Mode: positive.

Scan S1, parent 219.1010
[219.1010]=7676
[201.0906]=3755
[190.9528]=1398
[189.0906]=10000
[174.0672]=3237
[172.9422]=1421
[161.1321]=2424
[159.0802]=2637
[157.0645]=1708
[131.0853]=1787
Ion formula C13H15O3+; adduct and structure open. May be an in-source fragment. (p = 1.00). tR 4.9 min.
Peaks: 131.0853 = C10H11+ (C3H4O3 lost) | 157.0645 = C11H9O+ (C2H6O2 lost) | 159.0802 = C11H11O+ (C2H4O2 lost) | 174.0672 = C11H10O2+• | 189.0906 = C12H13O2+ (CH2O lost) | 201.0906 = C13H13O2+ (H2O lost) | 219.1010 = C13H15O3+ precursor

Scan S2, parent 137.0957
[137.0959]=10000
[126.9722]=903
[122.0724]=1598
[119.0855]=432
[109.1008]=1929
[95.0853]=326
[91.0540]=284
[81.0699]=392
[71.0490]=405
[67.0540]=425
Ion formula C9H13O+; adduct and structure open. (p = 1.00). tR 5.3 min.
Peaks: 67.0540 = C5H7+ (C4H6O lost) | 71.0490 = C4H7O+ (C5H6 lost) | 81.0699 = C6H9+ (C3H4O lost) | 91.0540 = C7H7+ (C2H6O lost) | 95.0853 = C7H11+ (C2H2O lost) | 109.1008 = C8H13+ (CO lost) | 119.0855 = C9H11+ (H2O lost) | 122.0724 = C8H10O+• | 137.0959 = C9H13O+ precursor
Chance of each structure for C9H12O [M+H]+: 1-(5-methylcyclohexa-1,4-dien-1-yl)ethanone, CC(=O)C1=CCC=C(C)C1 (0.05) | 1-(4-methylcyclohexa-1,4-dien-1-yl)ethanone, CC(=O)C1=CCC(C)=CC1 (0.05) | not listed (0.90)

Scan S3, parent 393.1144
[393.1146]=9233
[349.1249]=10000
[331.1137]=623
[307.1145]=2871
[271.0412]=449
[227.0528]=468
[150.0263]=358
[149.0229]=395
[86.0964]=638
Likely formula C17H22O9 ([M+Na]+, ion C17H22NaO9+). Likely class: Organooxygen compounds. (p = 0.98). tR 5.5 min.
Peaks: 227.0528 = C8H12NaO6+ | 271.0412 = C9H12NaO8+ | 307.1145 = C14H20NaO6+ (C3H2O3 lost) | 331.1137 = C16H20NaO6+ (CH2O3 lost) | 349.1249 = C16H22NaO7+ (CO2 lost) | 393.1146 = C17H22NaO9+ precursor

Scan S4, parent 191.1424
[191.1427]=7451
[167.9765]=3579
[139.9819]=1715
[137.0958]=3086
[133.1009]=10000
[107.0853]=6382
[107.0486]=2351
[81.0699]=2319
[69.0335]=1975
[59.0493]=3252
Ion formula C13H19O+; adduct and structure open. (p = 1.00). tR 5.8 min.
Peaks: 59.0493 = C3H7O+ | 69.0335 = C4H5O+ | 81.0699 = C6H9+ | 107.0486 = C7H7O+ (C6H12 lost) | 107.0853 = C8H11+ (C5H8O lost) | 133.1009 = C10H13+ (C3H6O lost) | 137.0958 = C9H13O+ (C4H6 lost) | 191.1427 = C13H19O+ precursor
Chance of each structure: CC1=CC(=O)CC(C)(C)C1C=CC(C)O as [M+H-H2O]+ (0.08) | 4-(2,6,6-Trimethylcyclohexa-1,3-dienyl)but-3-en-2-one, CC(=O)C=CC1=C(C)C=CCC1(C)C as [M+H]+ (0.05) | CC(=O)C=CC1C(C)=CCC(O)C1(C)C as [M+H-H2O]+ (0.04) | Megastigmatrienone, C=CC=CC1C(C)=CC(=O)CC1(C)C as [M+H]+ (0.03) | not listed (0.80)

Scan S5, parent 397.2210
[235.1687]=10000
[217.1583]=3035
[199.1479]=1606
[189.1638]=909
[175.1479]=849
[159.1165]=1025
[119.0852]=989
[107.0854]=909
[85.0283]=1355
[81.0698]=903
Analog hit: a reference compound | CC1=C2CC(=O)C(C)C2CC(O)(C(C)(C)O)C(OC2OC(CO)C(O)C(O)C2O)C1 | [M+H]+ | delta -34.0055 | -H2O2. Likely C21H32O7, observed as [M+H]+. The scaffold is a hypothesis. tR 5.8 min.
Peaks: 81.0698 = C6H9+ | 85.0283 = C4H5O2+ | 107.0854 = C8H11+ | 119.0852 = C9H11+ | 159.1165 = C12H15+ | 175.1479 = C13H19+ | 199.1479 = C15H19+ | 217.1583 = C15H21O+ | 235.1687 = C15H23O2+

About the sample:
Sample origin: Nicotiana benthamiana
Instrument: Q Exactive
Preparation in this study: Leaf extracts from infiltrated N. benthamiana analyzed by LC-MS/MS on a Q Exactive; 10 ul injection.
Treatment: cinnamic acid-d6 injection
Material: leaf
Genotype: expressing PmSPS1 and PmSPS2
Data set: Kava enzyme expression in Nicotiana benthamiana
Tags: isotope labeling, Nicotiana benthamiana expression, kavalactone biosynthesis
